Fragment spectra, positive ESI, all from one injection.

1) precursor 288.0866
strong (>30%): 288.0863 [C15H14NO5+ precursor] 151.0389 [C8H7O3+ loss of C7H7NO2]
medium (5-30%): 164.0341 [C8H6NO3+ loss of C7H8O2] 125.0598 [C7H9O2+ loss of C8H5NO3] 110.0365 [C6H6O2+•]
weak (<5%): 271.1519 242.1036 146.0237 136.0391 120.0446
What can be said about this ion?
Likely formula C15H13NO5 ([M+H]+, ion C15H14NO5+). Likely class: Benzene and substituted derivatives. RT = 4.4 min.
Possible structures for C15H13NO5 [M+H]+ (probability): COc1cc(C(=O)Nc2cccc(C(=O)O)c2)ccc1O (in silico): 12%; COc1cc(C(=O)Nc2ccc(C(=O)O)cc2)ccc1O (in silico): 10%; none of these: 78%

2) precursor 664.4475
strong (>30%): 133.0860 [C6H13O3+] 132.1020 89.0603 [C4H9O2+]
medium (5-30%): 177.1122 [C8H17O4+] 87.0446 [C4H7O2+]
weak (<5%): 515.3334 478.1330 374.2618 259.2611 221.1379 193.0495 174.1127 [C8H16NO3+] 147.1017 142.0857 131.0707 [C6H11O3+] 114.0916 107.9954 91.8615
Identity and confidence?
Composition C30H66NO14+; not identified further. Likely class: Organooxygen compounds. RT = 4.5 min

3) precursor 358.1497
strong (>30%): 193.0495 [C10H9O4+ loss of C6H15NO4] 149.0233 [C8H5O3+] 87.0446 [C4H7O2+]
medium (5-30%): 323.1122 [C16H19O7+ loss of H2O + NH3] 131.0703 [C6H11O3+]
weak (<5%): 279.0862 237.0759 89.0602
What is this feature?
Likely formula C16H20O8 ([M+NH4]+, ion C16H24NO8+). Likely class: Benzene and substituted derivatives. RT = 4.6 min.
Possible structures for C16H20O8 [M+NH4]+ (probability): CC(=O)OCCOCCOC(=O)c1ccccc1C(=O)OCCO (in silico): 13%; none of these: 87%

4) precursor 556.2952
strong (>30%): 433.2068 217.1071 [C10H17O5+] 173.0808 [C8H13O4+] 155.0702 [C8H11O3+]
medium (5-30%): 477.2341 [C22H37O11+ loss of C2H9NO2] 409.2798 [C20H41O8+ loss of C4H5NO5] 389.1802 323.1681 261.1334 [C12H21O6+] 199.0962 [C10H15O4+] 111.0444 [C6H7O2+]
weak (<5%): 408.2769 393.2817 175.1116 129.0550 [C6H9O3+] 127.0755 101.0602 89.0603 83.0496 [C5H7O+]
Identity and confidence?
Likely formula C24H42O13 ([M+NH4]+, ion C24H46NO13+). Likely class: Carboxylic acids and derivatives. RT = 4.6 min.
Possible structures for C24H42O13 [M+NH4]+ (probability): O=C(CCCCC(=O)OCCOCCOC(=O)CCCCC(=O)OCCOCCO)OCCOCCO (in silico): 18%; none of these: 82%

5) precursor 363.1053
strong (>30%): 363.1046 [C16H20NaO8+ precursor] 277.0681 [C12H14NaO6+ loss of C4H6O2] 129.0523 [C4H10NaO3+]
medium (5-30%): 358.2545 345.1841 233.1318 156.1018 149.0744 87.0445 [C4H7O2+]
weak (<5%): 359.2591 321.1596 318.2442 261.1267 238.1064 216.1414 193.0492 175.1114 161.0956 90.9769 85.0653
Best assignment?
Likely formula C16H20O8 ([M+Na]+, ion C16H20NaO8+). Likely class: Benzene and substituted derivatives. RT = 4.6 min.
Possible structures for C16H20O8 [M+Na]+ (probability): CC(=O)OCCOC(=O)c1ccccc1C(=O)OCCOCCO (in silico): 5%; O=C(O)CCCOC(=O)c1ccccc1C(=O)OCCOCCO (in silico): 5%; none of these: 90%

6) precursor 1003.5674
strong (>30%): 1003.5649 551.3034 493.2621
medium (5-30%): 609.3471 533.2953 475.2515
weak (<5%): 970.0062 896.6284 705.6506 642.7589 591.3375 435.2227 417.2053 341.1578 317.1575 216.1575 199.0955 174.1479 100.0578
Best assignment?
No annotation. RT = 4.7 min

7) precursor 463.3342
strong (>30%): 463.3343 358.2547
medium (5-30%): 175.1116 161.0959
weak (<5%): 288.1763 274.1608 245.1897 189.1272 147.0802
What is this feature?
No confident match or formula. RT = 4.7 min

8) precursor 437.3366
strong (>30%): 290.2475 [C19H32NO+ loss of C6H13NO3]
medium (5-30%): 392.2792 [C23H38NO4+ loss of C2H7N] 189.1271 [C13H17O+] 175.1116 [C12H15O+] 161.0959 [C11H13O+]
weak (<5%): 332.2577 245.1898 [C17H25O+ loss of C8H20N2O3] 147.0803 87.0445
Which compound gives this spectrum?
C25H45N2O4+ fits the precursor and fragments; [M+H]+ of C25H44N2O4. Structure not assigned. RT = 4.7 min

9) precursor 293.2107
strong (>30%): 293.2110 [C18H29O3+ precursor] 275.2003 [C18H27O2+ loss of H2O] 145.1011 [C11H13+ loss of C7H16O3] 143.0703 [C7H11O3+ loss of C11H18] 135.1168 [C10H15+ loss of C8H14O3] 133.1012 [C10H13+ loss of C8H16O3] 121.1013 [C9H13+ loss of C9H16O3] 119.0857 [C9H11+ loss of C9H18O3] 107.0858 [C8H11+ loss of C10H18O3] 95.0859 [C7H11+ loss of C11H18O3] 93.0703 [C7H9+] 81.0704 [C6H9+] 79.0548 [C6H7+]
medium (5-30%): 257.1896 [C18H25O+ loss of 2 H2O] 239.1793 [C18H23+ loss of 3 H2O] 173.1324 [C13H17+ loss of C5H12O3] 163.1117 [C11H15O+ loss of C7H14O2] 159.1168 [C12H15+ loss of C6H14O3] 147.1168 [C11H15+ loss of C7H14O3] 131.0855 [C10H11+ loss of C8H18O3] 105.0702 [C8H9+ loss of C10H20O3] 91.0547 [C7H7+]
What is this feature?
Composition C18H29O3+; not identified further. RT = 4.8 min

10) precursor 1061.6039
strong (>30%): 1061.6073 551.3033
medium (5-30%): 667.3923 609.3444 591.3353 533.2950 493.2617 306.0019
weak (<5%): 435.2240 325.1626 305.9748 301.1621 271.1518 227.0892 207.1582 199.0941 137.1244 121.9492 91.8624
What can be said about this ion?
Not annotated. RT = 4.8 min

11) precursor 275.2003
strong (>30%): 275.2003 [C18H27O2+ precursor]
medium (5-30%): 257.1897 [C18H25O+ loss of H2O] 239.1793 [C18H23+ loss of 2 H2O] 173.1323 [C13H17+ loss of C5H10O2] 171.1166 [C13H15+ loss of C5H12O2] 161.1325 [C12H17+ loss of C6H10O2] 159.1167 [C12H15+ loss of C6H12O2] 147.1168 [C11H15+ loss of C7H12O2] 145.1011 [C11H13+ loss of C7H14O2] 139.0154 135.1170 [C10H15+ loss of C8H12O2] 133.1012 [C10H13+ loss of C8H14O2] 131.0856 [C10H11+ loss of C8H16O2] 121.1014 [C9H13+ loss of C9H14O2] 119.0858 [C9H11+ loss of C9H16O2] 107.0858 [C8H11+ loss of C10H16O2] 105.0702 [C8H9+ loss of C10H18O2] 95.0860 [C7H11+ loss of C11H16O2] 93.0703 [C7H9+ loss of C11H18O2] 91.0547 [C7H7+ loss of C11H20O2] 81.0705 [C6H9+ loss of C12H18O2] 79.0548 [C6H7+ loss of C12H20O2]
What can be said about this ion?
Composition C18H27O2+; not identified further. Likely class: Fatty Acyls. Possibly an in-source product of scan 9. RT = 4.8 min

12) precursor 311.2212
strong (>30%): 275.2002 [C18H27O2+ loss of 2 H2O] 161.1323 [C12H17+ loss of C6H14O4] 147.1167 [C11H15+ loss of C7H16O4] 143.0702 [C7H11O3+ loss of C11H20O] 135.1168 [C10H15+ loss of C8H16O4] 133.1012 [C10H13+ loss of C8H18O4] 121.1013 [C9H13+ loss of C9H18O4] 119.0857 [C9H11+ loss of C9H20O4] 109.1014 [C8H13+] 107.0858 [C8H11+] 105.0702 [C8H9+] 95.0859 [C7H11+] 93.0703 [C7H9+] 91.0546 [C7H7+] 81.0704 [C6H9+] 79.0548 [C6H7+]
medium (5-30%): 215.1792 [C16H23+ loss of C2H8O4] 173.1324 159.1167 [C12H15+ loss of C6H16O4] 149.1324 [C11H17+ loss of C7H14O4] 145.1010 [C11H13+ loss of C7H18O4] 131.0854 [C10H11+ loss of C8H20O4]
What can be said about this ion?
Composition C18H31O4+; not identified further. Likely class: Fatty Acyls. RT = 4.9 min

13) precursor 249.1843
strong (>30%): 249.1846 [C16H25O2+ precursor] 213.1637 [C16H21+ loss of 2 H2O] 173.1324 [C13H17+ loss of C3H8O2] 135.1168 [C10H15+ loss of C6H10O2] 121.1013 [C9H13+ loss of C7H12O2] 107.0859 [C8H11+ loss of C8H14O2] 93.0703 [C7H9+ loss of C9H16O2] 81.0704 [C6H9+ loss of C10H16O2]
medium (5-30%): 231.1743 [C16H23O+ loss of H2O] 189.1637 [C14H21+ loss of C2H4O2] 171.1168 [C13H15+ loss of C3H10O2] 167.1064 [C10H15O2+ loss of C6H10] 149.0961 [C10H13O+ loss of C6H12O] 147.1167 [C11H15+ loss of C5H10O2] 145.1010 [C11H13+ loss of C5H12O2] 133.1011 [C10H13+ loss of C6H12O2] 131.0856 [C10H11+ loss of C6H14O2] 119.0857 [C9H11+ loss of C7H14O2] 105.0703 [C8H9+ loss of C8H16O2] 95.0859 [C7H11+ loss of C9H14O2] 91.0547 [C7H7+ loss of C9H18O2] 79.0548 [C6H7+ loss of C10H18O2]
What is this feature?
Composition C16H25O2+; not identified further. RT = 4.9 min

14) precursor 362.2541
strong (>30%): 273.1846 [C18H25O2+ loss of H11NO4] 263.2003 [C17H27O2+ loss of CH9NO4]
medium (5-30%): 309.2054 [C18H29O4+ loss of 2 H2O + NH3] 291.1952 [C18H27O3+ loss of H9NO3] 255.1741 245.1897 [C17H25O+ loss of CH11NO5] 237.1635 227.1792 [C17H23+ loss of CH13NO6] 187.1116 [C13H15O+ loss of C5H21NO5] 175.1115 [C12H15O+ loss of C6H21NO5] 161.0959 [C11H13O+] 149.0960 [C10H13O+] 145.1011 [C11H13+] 137.0960 [C9H13O+] 135.1167 [C10H15+] 133.1012 [C10H13+] 131.0855 [C10H11+] 121.1013 [C9H13+] 119.0856 [C9H11+] 117.0700 [C9H9+] 107.0858 [C8H11+] 81.0704 [C6H9+]
Identity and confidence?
Likely formula C18H32O6 ([M+NH4]+, ion C18H36NO6+). RT = 5.0 min

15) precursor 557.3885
strong (>30%): 191.1278 [C9H19O4+] 173.1172 [C9H17O3+] 133.0859 [C6H13O3+] 117.0912 [C6H13O2+] 115.0756 [C6H11O2+] 113.0600 [C6H9O2+] 99.0808 [C6H11O+] 75.0447 [C3H7O2+]
medium (5-30%): 307.2108 [C15H31O6+] 249.1693 [C12H25O5+] 231.1586 [C12H23O4+] 175.1328 [C9H19O3+] 167.0703 [C9H11O3+] 109.0289 [C6H5O2+] 97.0652 [C6H9O+] 91.0395 [C3H7O3+] 87.0446 [C4H7O2+] 81.0341 [C5H5O+]
weak (<5%): 365.2526 131.0706 101.0968 85.0653 [C5H9O+]
Identity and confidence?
Likely formula C27H56O11 ([M+H]+, ion C27H57O11+). RT = 5.0 min

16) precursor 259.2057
strong (>30%): 259.2054 [C18H27O+ precursor] 241.1950 [C18H25+ loss of H2O]
medium (5-30%): 187.1479 [C14H19+ loss of C4H8O] 185.1324 [C14H17+ loss of C4H10O] 175.1480 [C13H19+ loss of C5H8O] 173.1324 [C13H17+ loss of C5H10O] 171.1167 [C13H15+ loss of C5H12O] 163.1480 [C12H19+ loss of C6H8O] 161.1323 [C12H17+ loss of C6H10O] 159.1167 [C12H15+ loss of C6H12O] 147.1167 [C11H15+ loss of C7H12O] 145.1011 [C11H13+ loss of C7H14O] 133.1012 [C10H13+ loss of C8H14O] 131.0855 [C10H11+ loss of C8H16O] 121.1013 [C9H13+ loss of C9H14O] 119.0857 [C9H11+ loss of C9H16O] 109.1015 [C8H13+ loss of C10H14O] 107.0858 [C8H11+ loss of C10H16O] 105.0702 [C8H9+ loss of C10H18O] 95.0859 [C7H11+ loss of C11H16O] 93.0703 [C7H9+ loss of C11H18O] 81.0704 [C6H9+ loss of C12H18O]
Which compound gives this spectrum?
Composition C18H27O+; not identified further. Likely class: Fatty Acyls. RT = 5.1 min

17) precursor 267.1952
strong (>30%): 249.1846 [C16H25O2+ loss of H2O] 231.1741 [C16H23O+ loss of 2 H2O] 213.1635 [C16H21+ loss of 3 H2O] 159.1168 147.1167 [C11H15+ loss of C5H12O3] 135.1168 [C10H15+ loss of C6H12O3] 133.1011 [C10H13+ loss of C6H14O3] 121.1012 [C9H13+ loss of C7H14O3] 119.0857 [C9H11+ loss of C7H16O3] 109.0650 [C7H9O+ loss of C9H18O2] 107.0858 [C8H11+ loss of C8H16O3] 95.0859 [C7H11+ loss of C9H16O3] 93.0703 [C7H9+ loss of C9H18O3] 91.0547 [C7H7+ loss of C9H20O3] 81.0704 [C6H9+ loss of C10H18O3] 79.0548 [C6H7+ loss of C10H20O3]
medium (5-30%): 177.1272 [C12H17O+ loss of C4H10O2] 149.1324 [C11H17+ loss of C5H10O3] 145.1011 [C11H13+ loss of C5H14O3] 109.1014 [C8H13+ loss of C8H14O3] 105.0701 [C8H9+ loss of C8H18O3] 99.0808
Annotation?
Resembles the [M+H-H2O]+ spectrum of FA 18:2;O3 (m/z 311.2217); the precursor differs by -C2H4O. 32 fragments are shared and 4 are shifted. Ion formula C16H27O3+. The formula is firmer than the structure. RT = 5.1 min

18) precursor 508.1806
strong (>30%): 237.0755 [C12H13O5+] 193.0495 [C10H9O4+] 149.0233 [C8H5O3+]
medium (5-30%): 473.1446 [C24H25O10+ loss of H2O + NH3] 281.1018 [C14H17O6+] 89.0602 [C4H9O2+]
weak (<5%): 361.2624 360.2590 174.1125 [C8H16NO3+] 133.0856 87.0446
What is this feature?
Likely formula C24H26O11 ([M+NH4]+, ion C24H30NO11+). Likely class: Carboxylic acids and derivatives. RT = 5.1 min

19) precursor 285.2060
strong (>30%): 267.1952 [C16H27O3+ loss of H2O] 189.1637 [C14H21+ loss of C2H8O4] 155.0701 [C8H11O3+ loss of C8H18O]
medium (5-30%): 249.1846 [C16H25O2+ loss of 2 H2O] 231.1739 [C16H23O+ loss of 3 H2O] 207.1743 [C14H23O+ loss of C2H6O3] 203.1793 [C15H23+ loss of CH6O4] 149.1324 [C11H17+ loss of C5H12O4] 147.1168 [C11H15+ loss of C5H14O4] 133.1012 [C10H13+ loss of C6H16O4] 129.0547 [C6H9O3+ loss of C10H20O] 121.1013 [C9H13+ loss of C7H16O4] 119.0857 [C9H11+ loss of C7H18O4] 111.0443 [C6H7O2+ loss of C10H22O2] 109.1014 [C8H13+ loss of C8H16O4] 107.0859 [C8H11+ loss of C8H18O4] 95.0860 [C7H11+ loss of C9H18O4] 93.0703 [C7H9+ loss of C9H20O4] 91.0547 [C7H7+ loss of C9H22O4] 83.0861 [C6H11+] 81.0704 [C6H9+] 79.0548 [C6H7+]
Best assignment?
Composition C16H29O4+; not identified further. RT = 5.1 min

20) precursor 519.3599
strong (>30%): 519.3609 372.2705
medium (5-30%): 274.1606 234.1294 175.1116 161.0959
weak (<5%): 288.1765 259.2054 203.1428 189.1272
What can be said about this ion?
No confident match or formula. RT = 5.1 min

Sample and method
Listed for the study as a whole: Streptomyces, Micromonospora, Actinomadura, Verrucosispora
MS platform: Q Exactive
Study design: Marine actinomycete strains isolated from sediments were cultured under identical conditions and their ethyl acetate crude extracts profiled by untargeted LC-MS/MS. The study compares metabolite profiles across strains and genera to assess the influence of taxonomy.
Strain: PTE-013
Method: Q Exactive, C18, positive mode
Extract: ethyl acetate
Material: bacterial culture crude extract
Medium: medium A1
Time: 7 days
Dataset: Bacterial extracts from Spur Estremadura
